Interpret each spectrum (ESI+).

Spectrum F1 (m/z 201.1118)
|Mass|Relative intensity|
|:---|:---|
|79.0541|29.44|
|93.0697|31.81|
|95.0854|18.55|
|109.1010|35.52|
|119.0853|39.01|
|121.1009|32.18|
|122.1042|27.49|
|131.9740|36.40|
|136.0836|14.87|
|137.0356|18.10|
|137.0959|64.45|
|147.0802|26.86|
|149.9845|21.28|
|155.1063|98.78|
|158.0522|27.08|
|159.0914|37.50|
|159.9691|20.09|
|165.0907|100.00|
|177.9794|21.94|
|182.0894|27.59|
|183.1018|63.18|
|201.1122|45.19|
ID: Ion C10H17O4+, likely [M+H]+ of C10H16O4; structure open. Retention time: 2.7 min.
Fragment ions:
  m/z 201.1122 C10H17O4+ (precursor)
  m/z 183.1018 C10H15O3+
  m/z 165.0907 C10H13O2+
  m/z 155.1063 C9H15O2+
  m/z 147.0802 C10H11O+
  m/z 137.0959 C9H13O+
  m/z 119.0853 C9H11+
  m/z 109.1010 C8H13+
  m/z 95.0854 C7H11+
  m/z 93.0697 C7H9+
  m/z 79.0541 C6H7+

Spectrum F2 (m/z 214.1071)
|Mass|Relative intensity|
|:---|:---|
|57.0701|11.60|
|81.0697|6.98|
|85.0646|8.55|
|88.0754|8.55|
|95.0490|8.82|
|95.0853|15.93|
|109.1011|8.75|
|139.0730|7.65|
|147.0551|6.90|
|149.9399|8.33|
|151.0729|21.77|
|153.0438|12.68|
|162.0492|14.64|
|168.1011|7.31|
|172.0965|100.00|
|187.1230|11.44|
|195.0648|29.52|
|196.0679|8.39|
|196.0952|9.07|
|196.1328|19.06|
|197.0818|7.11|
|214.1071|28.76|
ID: Composition C10H16NO4+; not identified further. Retention time: 2.8 min.
Fragment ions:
  m/z 214.1071 C10H16NO4+ (precursor)
  m/z 172.0965 C8H14NO3+
  m/z 168.1011 C9H14NO2+
  m/z 109.1011 C8H13+
  m/z 95.0853 C7H11+
  m/z 95.0490 C6H7O+
  m/z 88.0754 C4H10NO+
  m/z 85.0646 C5H9O+
  m/z 81.0697 C6H9+
  m/z 57.0701 C4H9+

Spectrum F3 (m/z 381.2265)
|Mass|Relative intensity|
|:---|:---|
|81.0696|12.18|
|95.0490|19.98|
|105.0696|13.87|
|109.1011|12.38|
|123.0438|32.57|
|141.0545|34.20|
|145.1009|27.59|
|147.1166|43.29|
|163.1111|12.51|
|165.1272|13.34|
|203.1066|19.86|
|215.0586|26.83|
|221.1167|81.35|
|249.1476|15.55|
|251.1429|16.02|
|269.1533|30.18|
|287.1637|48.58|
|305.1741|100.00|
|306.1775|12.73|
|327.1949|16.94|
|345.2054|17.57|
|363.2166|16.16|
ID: Composition C21H33O6+; not identified further. Class: Prenol lipids. Retention time: 2.9 min.
Fragment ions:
  m/z 363.2166 C21H31O5+
  m/z 345.2054 C21H29O4+
  m/z 327.1949 C21H27O3+
  m/z 305.1741 C18H25O4+
  m/z 287.1637 C18H23O3+
  m/z 269.1533 C18H21O2+
  m/z 251.1429 C18H19O+
  m/z 249.1476 C15H21O3+
  m/z 221.1167 C13H17O3+
  m/z 203.1066 C13H15O2+
  m/z 165.1272 C11H17O+
  m/z 163.1111 C11H15O+
  m/z 147.1166 C11H15+
  m/z 145.1009 C11H13+
  m/z 141.0545 C7H9O3+
  m/z 123.0438 C7H7O2+
  m/z 109.1011 C8H13+
  m/z 105.0696 C8H9+
  m/z 95.0490 C6H7O+
  m/z 81.0696 C6H9+

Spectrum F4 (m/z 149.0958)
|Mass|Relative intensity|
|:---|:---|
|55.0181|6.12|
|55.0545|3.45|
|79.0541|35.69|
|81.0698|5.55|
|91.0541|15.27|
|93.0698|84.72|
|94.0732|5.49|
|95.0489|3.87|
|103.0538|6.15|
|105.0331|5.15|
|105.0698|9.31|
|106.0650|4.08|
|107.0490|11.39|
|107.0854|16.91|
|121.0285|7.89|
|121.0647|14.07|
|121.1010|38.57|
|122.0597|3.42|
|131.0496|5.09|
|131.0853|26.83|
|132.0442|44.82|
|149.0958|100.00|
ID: Composition C10H13O+; not identified further. Retention time: 3.0 min.
Fragment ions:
  m/z 149.0958 C10H13O+ (precursor)
  m/z 131.0853 C10H11+
  m/z 121.0647 C8H9O+
  m/z 107.0854 C8H11+
  m/z 107.0490 C7H7O+
  m/z 105.0698 C8H9+
  m/z 105.0331 C7H5O+
  m/z 103.0538 C8H7+
  m/z 95.0489 C6H7O+
  m/z 93.0698 C7H9+
  m/z 91.0541 C7H7+
  m/z 81.0698 C6H9+
  m/z 79.0541 C6H7+
  m/z 55.0545 C4H7+
  m/z 55.0181 C3H3O+

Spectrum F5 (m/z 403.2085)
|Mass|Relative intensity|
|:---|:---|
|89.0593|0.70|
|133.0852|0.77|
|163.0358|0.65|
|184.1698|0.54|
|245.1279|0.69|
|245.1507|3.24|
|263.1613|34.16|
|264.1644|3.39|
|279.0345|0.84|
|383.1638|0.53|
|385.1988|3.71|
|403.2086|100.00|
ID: Ion C21H32NaO6+, likely [M+Na]+ of C21H32O6; structure open. Retention time: 3.0 min.
Fragment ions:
  m/z 403.2086 C21H32NaO6+ (precursor)
  m/z 385.1988 C21H30NaO5+
  m/z 263.1613 C14H24NaO3+
  m/z 245.1507 C14H22NaO2+

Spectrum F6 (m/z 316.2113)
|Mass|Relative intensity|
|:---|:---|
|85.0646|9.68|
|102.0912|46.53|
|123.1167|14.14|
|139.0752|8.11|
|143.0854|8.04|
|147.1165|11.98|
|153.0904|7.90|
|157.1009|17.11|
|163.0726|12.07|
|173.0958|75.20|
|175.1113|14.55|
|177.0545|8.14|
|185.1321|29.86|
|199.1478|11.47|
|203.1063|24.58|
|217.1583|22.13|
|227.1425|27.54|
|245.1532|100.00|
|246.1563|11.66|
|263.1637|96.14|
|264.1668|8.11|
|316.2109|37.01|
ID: Composition C16H30NO5+; not identified further. Retention time: 3.0 min.
Fragment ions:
  m/z 316.2109 C16H30NO5+ (precursor)
  m/z 263.1637 C16H23O3+
  m/z 245.1532 C16H21O2+
  m/z 227.1425 C16H19O+
  m/z 217.1583 C15H21O+
  m/z 203.1063 C13H15O2+
  m/z 199.1478 C15H19+
  m/z 185.1321 C14H17+
  m/z 173.0958 C12H13O+
  m/z 157.1009 C12H13+
  m/z 153.0904 C9H13O2+
  m/z 147.1165 C11H15+
  m/z 143.0854 C11H11+
  m/z 139.0752 C8H11O2+
  m/z 123.1167 C9H15+
  m/z 85.0646 C5H9O+

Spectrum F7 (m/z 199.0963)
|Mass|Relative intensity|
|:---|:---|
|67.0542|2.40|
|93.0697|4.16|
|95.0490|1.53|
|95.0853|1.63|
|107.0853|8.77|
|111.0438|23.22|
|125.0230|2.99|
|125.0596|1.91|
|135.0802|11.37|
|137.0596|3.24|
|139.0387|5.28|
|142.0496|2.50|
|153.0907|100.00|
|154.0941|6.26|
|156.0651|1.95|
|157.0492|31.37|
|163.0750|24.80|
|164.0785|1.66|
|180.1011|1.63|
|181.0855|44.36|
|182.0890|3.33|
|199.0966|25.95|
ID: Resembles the [M+H-H2O]+ spectrum of Sebacic acid (O=C(O)CCCCCCCCC(=O)O, m/z 185.1172); the precursor differs by +O -H2. That gives C10H15O4+. Treat the relationship as a lead only. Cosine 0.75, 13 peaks. Retention time: 3.0 min.
Fragment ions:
  m/z 199.0966 C10H15O4+ (precursor)
  m/z 181.0855 C10H13O3+
  m/z 163.0750 C10H11O2+
  m/z 153.0907 C9H13O2+
  m/z 135.0802 C9H11O+
  m/z 111.0438 C6H7O2+
  m/z 107.0853 C8H11+
  m/z 95.0853 C7H11+
  m/z 95.0490 C6H7O+
  m/z 93.0697 C7H9+
  m/z 67.0542 C5H7+

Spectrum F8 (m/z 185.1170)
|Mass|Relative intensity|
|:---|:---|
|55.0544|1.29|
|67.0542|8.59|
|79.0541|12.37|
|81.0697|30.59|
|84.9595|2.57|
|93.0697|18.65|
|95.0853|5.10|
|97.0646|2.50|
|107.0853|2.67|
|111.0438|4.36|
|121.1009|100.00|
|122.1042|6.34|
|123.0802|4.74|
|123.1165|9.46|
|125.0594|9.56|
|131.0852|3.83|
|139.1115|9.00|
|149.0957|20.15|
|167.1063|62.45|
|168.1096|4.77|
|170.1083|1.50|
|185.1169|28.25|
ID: Composition C10H17O3+; not identified further. Retention time: 3.0 min.
Fragment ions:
  m/z 185.1169 C10H17O3+ (precursor)
  m/z 167.1063 C10H15O2+
  m/z 149.0957 C10H13O+
  m/z 139.1115 C9H15O+
  m/z 125.0594 C7H9O2+
  m/z 123.1165 C9H15+
  m/z 123.0802 C8H11O+
  m/z 111.0438 C6H7O2+
  m/z 95.0853 C7H11+
  m/z 93.0697 C7H9+
  m/z 81.0697 C6H9+
  m/z 79.0541 C6H7+
  m/z 67.0542 C5H7+

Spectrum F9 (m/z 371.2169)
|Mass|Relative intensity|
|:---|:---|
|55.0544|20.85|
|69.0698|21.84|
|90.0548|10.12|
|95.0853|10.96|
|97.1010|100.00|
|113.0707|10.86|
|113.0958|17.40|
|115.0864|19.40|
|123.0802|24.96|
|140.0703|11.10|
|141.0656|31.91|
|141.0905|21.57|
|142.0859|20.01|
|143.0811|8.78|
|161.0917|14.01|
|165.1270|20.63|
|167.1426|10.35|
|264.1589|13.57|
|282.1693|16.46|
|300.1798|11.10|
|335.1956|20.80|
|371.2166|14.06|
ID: Ion formula probably C18H31N2O6+. This ion alone may not settle the call. Retention time: 3.1 min.
Fragment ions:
  m/z 371.2166 C18H31N2O6+ (precursor)
  m/z 335.1956 C18H27N2O4+
  m/z 300.1798 C15H26NO5+
  m/z 282.1693 C15H24NO4+
  m/z 264.1589 C15H22NO3+
  m/z 167.1426 C11H19O+
  m/z 165.1270 C11H17O+
  m/z 161.0917 C6H13N2O3+
  m/z 143.0811 C6H11N2O2+
  m/z 142.0859 C7H12NO2+
  m/z 141.0905 C8H13O2+
  m/z 141.0656 C6H9N2O2+
  m/z 140.0703 C7H10NO2+
  m/z 123.0802 C8H11O+
  m/z 115.0864 C5H11N2O+
  m/z 113.0958 C7H13O+
  m/z 113.0707 C5H9N2O+
  m/z 97.1010 C7H13+
  m/z 95.0853 C7H11+
  m/z 90.0548 C3H8NO2+
  m/z 69.0698 C5H9+
  m/z 55.0544 C4H7+

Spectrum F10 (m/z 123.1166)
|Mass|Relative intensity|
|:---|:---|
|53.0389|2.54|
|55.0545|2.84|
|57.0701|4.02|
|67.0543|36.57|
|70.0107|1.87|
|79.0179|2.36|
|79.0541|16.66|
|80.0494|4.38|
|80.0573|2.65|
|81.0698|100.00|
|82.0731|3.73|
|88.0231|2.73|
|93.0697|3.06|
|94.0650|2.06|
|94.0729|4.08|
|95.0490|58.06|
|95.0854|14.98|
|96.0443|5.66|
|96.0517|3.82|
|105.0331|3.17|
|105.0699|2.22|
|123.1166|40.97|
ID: Composition C9H15+; not identified further. Retention time: 3.1 min.
Fragment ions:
  m/z 123.1166 C9H15+ (precursor)
  m/z 95.0854 C7H11+
  m/z 81.0698 C6H9+
  m/z 79.0541 C6H7+
  m/z 67.0543 C5H7+
  m/z 57.0701 C4H9+

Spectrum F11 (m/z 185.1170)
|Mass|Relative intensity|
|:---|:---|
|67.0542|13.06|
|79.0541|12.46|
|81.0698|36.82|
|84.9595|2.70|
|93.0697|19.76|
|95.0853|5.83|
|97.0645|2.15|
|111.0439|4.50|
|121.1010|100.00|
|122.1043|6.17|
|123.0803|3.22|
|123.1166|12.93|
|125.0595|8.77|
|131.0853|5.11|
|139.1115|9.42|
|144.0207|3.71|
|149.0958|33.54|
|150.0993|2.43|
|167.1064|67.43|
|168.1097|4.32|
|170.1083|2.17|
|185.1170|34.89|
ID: Composition C10H17O3+; not identified further. Retention time: 3.2 min.
Fragment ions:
  m/z 185.1170 C10H17O3+ (precursor)
  m/z 167.1064 C10H15O2+
  m/z 149.0958 C10H13O+
  m/z 139.1115 C9H15O+
  m/z 131.0853 C10H11+
  m/z 125.0595 C7H9O2+
  m/z 123.1166 C9H15+
  m/z 111.0439 C6H7O2+
  m/z 95.0853 C7H11+
  m/z 93.0697 C7H9+
  m/z 81.0698 C6H9+
  m/z 79.0541 C6H7+
  m/z 67.0542 C5H7+

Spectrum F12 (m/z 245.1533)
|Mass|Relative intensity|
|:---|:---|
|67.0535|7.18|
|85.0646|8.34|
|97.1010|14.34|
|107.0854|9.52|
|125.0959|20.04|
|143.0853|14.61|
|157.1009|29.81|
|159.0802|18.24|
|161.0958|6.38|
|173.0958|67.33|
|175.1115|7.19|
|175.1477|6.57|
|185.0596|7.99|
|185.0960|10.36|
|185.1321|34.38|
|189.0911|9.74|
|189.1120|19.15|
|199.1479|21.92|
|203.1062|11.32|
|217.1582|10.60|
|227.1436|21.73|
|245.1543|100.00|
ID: Composition C16H21O2+; not identified further. Retention time: 3.2 min.
Fragment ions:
  m/z 245.1543 C16H21O2+ (precursor)
  m/z 227.1436 C16H19O+
  m/z 217.1582 C15H21O+
  m/z 203.1062 C13H15O2+
  m/z 199.1479 C15H19+
  m/z 189.0911 C12H13O2+
  m/z 185.1321 C14H17+
  m/z 185.0960 C13H13O+
  m/z 175.1477 C13H19+
  m/z 175.1115 C12H15O+
  m/z 173.0958 C12H13O+
  m/z 161.0958 C11H13O+
  m/z 159.0802 C11H11O+
  m/z 157.1009 C12H13+
  m/z 143.0853 C11H11+
  m/z 125.0959 C8H13O+
  m/z 107.0854 C8H11+
  m/z 97.1010 C7H13+
  m/z 85.0646 C5H9O+
  m/z 67.0535 C5H7+

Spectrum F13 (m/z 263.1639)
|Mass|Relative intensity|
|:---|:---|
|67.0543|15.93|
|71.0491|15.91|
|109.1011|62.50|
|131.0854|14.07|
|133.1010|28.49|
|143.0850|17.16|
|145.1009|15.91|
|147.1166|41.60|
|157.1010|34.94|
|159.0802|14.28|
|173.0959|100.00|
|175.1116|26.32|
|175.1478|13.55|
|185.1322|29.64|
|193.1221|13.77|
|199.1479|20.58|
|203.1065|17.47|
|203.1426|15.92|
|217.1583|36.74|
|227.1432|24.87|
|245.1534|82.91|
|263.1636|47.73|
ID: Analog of parthenolide (C=C1C(=O)OC2C1CCC(C)=CCCC1(C)OC21); mass difference +14.0157, +CH2. Formula C16H22O3, [M+H]+. Treat the relationship as a lead only. Retention time: 3.2 min.
Fragment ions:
  m/z 263.1636 C16H23O3+ (precursor)
  m/z 245.1534 C16H21O2+
  m/z 227.1432 C16H19O+
  m/z 217.1583 C15H21O+
  m/z 203.1426 C14H19O+
  m/z 203.1065 C13H15O2+
  m/z 199.1479 C15H19+
  m/z 185.1322 C14H17+
  m/z 175.1478 C13H19+
  m/z 175.1116 C12H15O+
  m/z 173.0959 C12H13O+
  m/z 157.1010 C12H13+
  m/z 147.1166 C11H15+
  m/z 145.1009 C11H13+
  m/z 143.0850 C11H11+
  m/z 133.1010 C10H13+
  m/z 131.0854 C10H11+
  m/z 109.1011 C8H13+
  m/z 67.0543 C5H7+

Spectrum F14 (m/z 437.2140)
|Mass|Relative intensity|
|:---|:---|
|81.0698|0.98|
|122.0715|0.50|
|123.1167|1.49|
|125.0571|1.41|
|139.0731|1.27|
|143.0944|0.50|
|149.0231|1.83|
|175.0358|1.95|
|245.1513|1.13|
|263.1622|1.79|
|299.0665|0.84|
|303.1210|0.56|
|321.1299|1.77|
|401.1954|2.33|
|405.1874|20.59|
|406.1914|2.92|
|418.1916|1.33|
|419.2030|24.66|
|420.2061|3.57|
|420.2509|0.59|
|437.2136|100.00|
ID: Composition C21H34NaO8+; not identified further. Retention time: 3.2 min.
Fragment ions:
  m/z 437.2136 C21H34NaO8+ (precursor)
  m/z 419.2030 C21H32NaO7+
  m/z 405.1874 C20H30NaO7+
  m/z 321.1299 C15H22NaO6+
  m/z 263.1622 C14H24NaO3+
  m/z 245.1513 C14H22NaO2+
  m/z 175.0358 C8H8NaO3+
  m/z 149.0231 C8H5O3+
  m/z 139.0731 C6H12NaO2+
  m/z 125.0571 C5H10NaO2+
  m/z 123.1167 C9H15+

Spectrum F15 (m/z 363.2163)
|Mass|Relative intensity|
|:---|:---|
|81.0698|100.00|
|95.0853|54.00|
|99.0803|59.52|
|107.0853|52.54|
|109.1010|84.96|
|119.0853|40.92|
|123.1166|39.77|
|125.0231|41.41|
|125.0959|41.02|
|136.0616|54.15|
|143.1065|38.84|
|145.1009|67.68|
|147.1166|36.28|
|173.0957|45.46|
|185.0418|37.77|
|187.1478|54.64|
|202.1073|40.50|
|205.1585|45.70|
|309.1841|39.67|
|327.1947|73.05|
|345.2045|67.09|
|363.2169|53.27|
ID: Composition C21H31O5+; not identified further. Retention time: 3.3 min.
Fragment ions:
  m/z 363.2169 C21H31O5+ (precursor)
  m/z 345.2045 C21H29O4+
  m/z 327.1947 C21H27O3+
  m/z 309.1841 C21H25O2+
  m/z 205.1585 C14H21O+
  m/z 187.1478 C14H19+
  m/z 173.0957 C12H13O+
  m/z 147.1166 C11H15+
  m/z 145.1009 C11H13+
  m/z 143.1065 C8H15O2+
  m/z 125.0959 C8H13O+
  m/z 125.0231 C6H5O3+
  m/z 123.1166 C9H15+
  m/z 119.0853 C9H11+
  m/z 109.1010 C8H13+
  m/z 107.0853 C8H11+
  m/z 99.0803 C6H11O+
  m/z 95.0853 C7H11+
  m/z 81.0698 C6H9+

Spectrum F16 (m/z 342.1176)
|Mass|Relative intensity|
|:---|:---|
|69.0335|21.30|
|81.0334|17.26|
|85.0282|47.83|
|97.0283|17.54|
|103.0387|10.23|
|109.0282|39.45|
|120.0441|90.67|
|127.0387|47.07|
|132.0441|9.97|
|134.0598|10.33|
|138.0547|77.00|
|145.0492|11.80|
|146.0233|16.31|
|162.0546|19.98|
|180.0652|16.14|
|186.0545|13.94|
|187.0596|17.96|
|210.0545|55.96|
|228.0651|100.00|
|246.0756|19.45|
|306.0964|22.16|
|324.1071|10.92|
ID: Composition C15H20NO8+; not identified further. Class: Benzene and substituted derivatives. Retention time: 3.3 min.
Fragment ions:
  m/z 324.1071 C15H18NO7+
  m/z 306.0964 C15H16NO6+
  m/z 246.0756 C13H12NO4+
  m/z 228.0651 C13H10NO3+
  m/z 210.0545 C13H8NO2+
  m/z 187.0596 C8H11O5+
  m/z 186.0545 C11H8NO2+
  m/z 180.0652 C9H10NO3+
  m/z 162.0546 C9H8NO2+
  m/z 145.0492 C6H9O4+
  m/z 138.0547 C7H8NO2+
  m/z 134.0598 C8H8NO+
  m/z 132.0441 C8H6NO+
  m/z 127.0387 C6H7O3+
  m/z 120.0441 C7H6NO+
  m/z 109.0282 C6H5O2+
  m/z 103.0387 C4H7O3+
  m/z 97.0283 C5H5O2+
  m/z 85.0282 C4H5O2+
  m/z 81.0334 C5H5O+
  m/z 69.0335 C4H5O+

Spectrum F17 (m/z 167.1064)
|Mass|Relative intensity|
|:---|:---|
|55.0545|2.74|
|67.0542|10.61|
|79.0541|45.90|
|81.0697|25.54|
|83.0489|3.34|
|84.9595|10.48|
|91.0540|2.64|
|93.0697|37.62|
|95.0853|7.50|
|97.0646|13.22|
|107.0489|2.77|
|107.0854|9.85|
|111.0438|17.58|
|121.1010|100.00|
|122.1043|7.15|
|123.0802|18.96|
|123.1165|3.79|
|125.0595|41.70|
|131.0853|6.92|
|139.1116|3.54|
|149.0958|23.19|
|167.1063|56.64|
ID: Composition C10H15O2+; not identified further. Retention time: 3.3 min.
Fragment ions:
  m/z 167.1063 C10H15O2+ (precursor)
  m/z 149.0958 C10H13O+
  m/z 131.0853 C10H11+
  m/z 125.0595 C7H9O2+
  m/z 123.0802 C8H11O+
  m/z 111.0438 C6H7O2+
  m/z 107.0854 C8H11+
  m/z 97.0646 C6H9O+
  m/z 95.0853 C7H11+
  m/z 93.0697 C7H9+
  m/z 81.0697 C6H9+
  m/z 79.0541 C6H7+
  m/z 67.0542 C5H7+

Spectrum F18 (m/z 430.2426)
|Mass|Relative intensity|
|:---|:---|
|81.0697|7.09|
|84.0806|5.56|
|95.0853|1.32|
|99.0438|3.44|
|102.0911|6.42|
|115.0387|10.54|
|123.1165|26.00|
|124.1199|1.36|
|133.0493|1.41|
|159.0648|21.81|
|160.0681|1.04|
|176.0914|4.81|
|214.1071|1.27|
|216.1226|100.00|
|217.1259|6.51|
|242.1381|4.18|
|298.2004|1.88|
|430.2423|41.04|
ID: Composition C21H36NO8+; not identified further. Class: Carboxylic acids and derivatives. Retention time: 3.3 min.
Fragment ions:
  m/z 430.2423 C21H36NO8+ (precursor)
  m/z 242.1381 C12H20NO4+
  m/z 216.1226 C10H18NO4+
  m/z 176.0914 C7H14NO4+
  m/z 159.0648 C7H11O4+
  m/z 123.1165 C9H15+
  m/z 115.0387 C5H7O3+
  m/z 102.0911 C5H12NO+
  m/z 84.0806 C5H10N+
  m/z 81.0697 C6H9+

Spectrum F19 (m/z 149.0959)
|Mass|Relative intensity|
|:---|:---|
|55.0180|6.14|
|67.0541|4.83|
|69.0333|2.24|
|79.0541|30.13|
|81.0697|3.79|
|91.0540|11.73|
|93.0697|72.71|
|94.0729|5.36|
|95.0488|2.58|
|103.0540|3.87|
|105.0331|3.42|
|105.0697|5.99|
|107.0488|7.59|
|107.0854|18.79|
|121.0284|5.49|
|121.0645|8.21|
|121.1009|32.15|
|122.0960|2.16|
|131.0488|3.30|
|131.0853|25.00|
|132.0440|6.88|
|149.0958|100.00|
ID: Composition C10H13O+; not identified further. Retention time: 3.3 min.
Fragment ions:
  m/z 149.0958 C10H13O+ (precursor)
  m/z 131.0853 C10H11+
  m/z 121.0645 C8H9O+
  m/z 107.0854 C8H11+
  m/z 107.0488 C7H7O+
  m/z 105.0697 C8H9+
  m/z 105.0331 C7H5O+
  m/z 103.0540 C8H7+
  m/z 93.0697 C7H9+
  m/z 91.0540 C7H7+
  m/z 81.0697 C6H9+
  m/z 79.0541 C6H7+
  m/z 67.0541 C5H7+
  m/z 55.0180 C3H3O+

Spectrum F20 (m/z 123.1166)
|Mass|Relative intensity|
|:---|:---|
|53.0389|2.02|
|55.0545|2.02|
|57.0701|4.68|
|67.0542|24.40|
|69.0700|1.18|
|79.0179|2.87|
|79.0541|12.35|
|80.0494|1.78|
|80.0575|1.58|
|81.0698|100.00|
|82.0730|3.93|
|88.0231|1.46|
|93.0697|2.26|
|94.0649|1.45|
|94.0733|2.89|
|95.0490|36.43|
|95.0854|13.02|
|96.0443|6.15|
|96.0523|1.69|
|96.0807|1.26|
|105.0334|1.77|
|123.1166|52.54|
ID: Composition C9H15+; not identified further. Retention time: 3.4 min.
Fragment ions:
  m/z 123.1166 C9H15+ (precursor)
  m/z 95.0854 C7H11+
  m/z 81.0698 C6H9+
  m/z 79.0541 C6H7+
  m/z 67.0542 C5H7+
  m/z 57.0701 C4H9+

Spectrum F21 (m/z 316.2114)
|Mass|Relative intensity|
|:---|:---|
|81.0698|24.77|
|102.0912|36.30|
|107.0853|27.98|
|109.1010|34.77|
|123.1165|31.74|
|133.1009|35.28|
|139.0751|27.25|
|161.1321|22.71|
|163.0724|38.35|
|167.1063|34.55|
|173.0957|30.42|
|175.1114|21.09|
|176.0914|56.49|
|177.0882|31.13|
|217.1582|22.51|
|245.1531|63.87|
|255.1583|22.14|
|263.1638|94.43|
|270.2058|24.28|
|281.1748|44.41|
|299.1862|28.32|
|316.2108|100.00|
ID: Composition C16H30NO5+; not identified further. Retention time: 3.4 min.
Fragment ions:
  m/z 316.2108 C16H30NO5+ (precursor)
  m/z 281.1748 C16H25O4+
  m/z 270.2058 C15H28NO3+
  m/z 263.1638 C16H23O3+
  m/z 255.1583 C14H23O4+
  m/z 245.1531 C16H21O2+
  m/z 217.1582 C15H21O+
  m/z 176.0914 C7H14NO4+
  m/z 173.0957 C12H13O+
  m/z 167.1063 C10H15O2+
  m/z 161.1321 C12H17+
  m/z 139.0751 C8H11O2+
  m/z 133.1009 C10H13+
  m/z 123.1165 C9H15+
  m/z 109.1010 C8H13+
  m/z 107.0853 C8H11+
  m/z 81.0698 C6H9+

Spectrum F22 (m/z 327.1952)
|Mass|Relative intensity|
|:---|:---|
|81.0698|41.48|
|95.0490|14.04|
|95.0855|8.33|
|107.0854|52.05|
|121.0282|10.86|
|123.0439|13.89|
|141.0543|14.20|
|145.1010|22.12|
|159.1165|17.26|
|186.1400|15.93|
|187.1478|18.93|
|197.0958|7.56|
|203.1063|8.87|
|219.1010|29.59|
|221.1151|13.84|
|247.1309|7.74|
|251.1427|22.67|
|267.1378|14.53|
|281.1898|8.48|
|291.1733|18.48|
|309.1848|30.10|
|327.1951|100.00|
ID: Composition C21H27O3+; not identified further. Class: Prenol lipids. Retention time: 3.4 min.
Fragment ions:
  m/z 327.1951 C21H27O3+ (precursor)
  m/z 309.1848 C21H25O2+
  m/z 291.1733 C21H23O+
  m/z 281.1898 C20H25O+
  m/z 267.1378 C18H19O2+
  m/z 251.1427 C18H19O+
  m/z 219.1010 C13H15O3+
  m/z 203.1063 C13H15O2+
  m/z 197.0958 C14H13O+
  m/z 187.1478 C14H19+
  m/z 186.1400 C14H18+•
  m/z 159.1165 C12H15+
  m/z 145.1010 C11H13+
  m/z 141.0543 C7H9O3+
  m/z 123.0439 C7H7O2+
  m/z 121.0282 C7H5O2+
  m/z 107.0854 C8H11+
  m/z 95.0855 C7H11+
  m/z 95.0490 C6H7O+
  m/z 81.0698 C6H9+

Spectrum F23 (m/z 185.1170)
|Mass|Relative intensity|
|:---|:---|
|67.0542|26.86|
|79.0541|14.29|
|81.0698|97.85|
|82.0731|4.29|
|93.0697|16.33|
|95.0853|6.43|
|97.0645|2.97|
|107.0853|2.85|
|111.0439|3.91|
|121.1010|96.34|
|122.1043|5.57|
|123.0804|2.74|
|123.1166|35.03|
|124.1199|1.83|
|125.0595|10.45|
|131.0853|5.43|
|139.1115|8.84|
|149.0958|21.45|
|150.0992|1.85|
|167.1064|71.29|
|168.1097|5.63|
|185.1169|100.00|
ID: Ion C10H17O3+, likely [M+H]+ of C10H16O3; structure open. Retention time: 3.4 min.
Fragment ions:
  m/z 185.1169 C10H17O3+ (precursor)
  m/z 167.1064 C10H15O2+
  m/z 149.0958 C10H13O+
  m/z 139.1115 C9H15O+
  m/z 131.0853 C10H11+
  m/z 125.0595 C7H9O2+
  m/z 123.1166 C9H15+
  m/z 95.0853 C7H11+
  m/z 93.0697 C7H9+
  m/z 81.0698 C6H9+
  m/z 79.0541 C6H7+
  m/z 67.0542 C5H7+

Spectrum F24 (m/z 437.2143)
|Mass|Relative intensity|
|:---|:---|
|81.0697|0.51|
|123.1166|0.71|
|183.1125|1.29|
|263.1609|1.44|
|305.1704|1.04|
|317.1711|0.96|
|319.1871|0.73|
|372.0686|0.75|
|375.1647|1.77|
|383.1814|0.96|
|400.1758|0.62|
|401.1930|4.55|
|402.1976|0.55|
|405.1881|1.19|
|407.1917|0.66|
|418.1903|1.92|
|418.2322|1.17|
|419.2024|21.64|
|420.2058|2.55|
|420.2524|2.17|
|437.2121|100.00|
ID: Ion C21H34NaO8+, likely [M+Na]+ of C21H34O8; structure open. Retention time: 3.5 min.
Fragment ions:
  m/z 437.2121 C21H34NaO8+ (precursor)
  m/z 419.2024 C21H32NaO7+
  m/z 405.1881 C20H30NaO7+
  m/z 317.1711 C17H26NaO4+
  m/z 263.1609 C14H24NaO3+

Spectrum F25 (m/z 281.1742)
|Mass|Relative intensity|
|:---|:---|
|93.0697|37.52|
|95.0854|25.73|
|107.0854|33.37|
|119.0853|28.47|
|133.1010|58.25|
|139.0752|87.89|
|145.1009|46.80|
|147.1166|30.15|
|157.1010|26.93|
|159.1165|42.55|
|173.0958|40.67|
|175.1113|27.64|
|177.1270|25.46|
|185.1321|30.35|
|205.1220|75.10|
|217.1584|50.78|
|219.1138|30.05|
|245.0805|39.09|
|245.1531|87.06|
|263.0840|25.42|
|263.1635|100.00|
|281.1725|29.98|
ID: Composition C16H25O4+; not identified further. Retention time: 3.6 min.
Fragment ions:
  m/z 281.1725 C16H25O4+ (precursor)
  m/z 263.1635 C16H23O3+
  m/z 245.1531 C16H21O2+
  m/z 217.1584 C15H21O+
  m/z 205.1220 C13H17O2+
  m/z 185.1321 C14H17+
  m/z 177.1270 C12H17O+
  m/z 175.1113 C12H15O+
  m/z 159.1165 C12H15+
  m/z 147.1166 C11H15+
  m/z 145.1009 C11H13+
  m/z 139.0752 C8H11O2+
  m/z 133.1010 C10H13+
  m/z 119.0853 C9H11+
  m/z 107.0854 C8H11+
  m/z 95.0854 C7H11+
  m/z 93.0697 C7H9+

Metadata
Source: Alternaria
Mass spectrometer: Q Exactive
Sample: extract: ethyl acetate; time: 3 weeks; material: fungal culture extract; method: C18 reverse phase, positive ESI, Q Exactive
Project: Chemical and Genetic Fungal Diversity
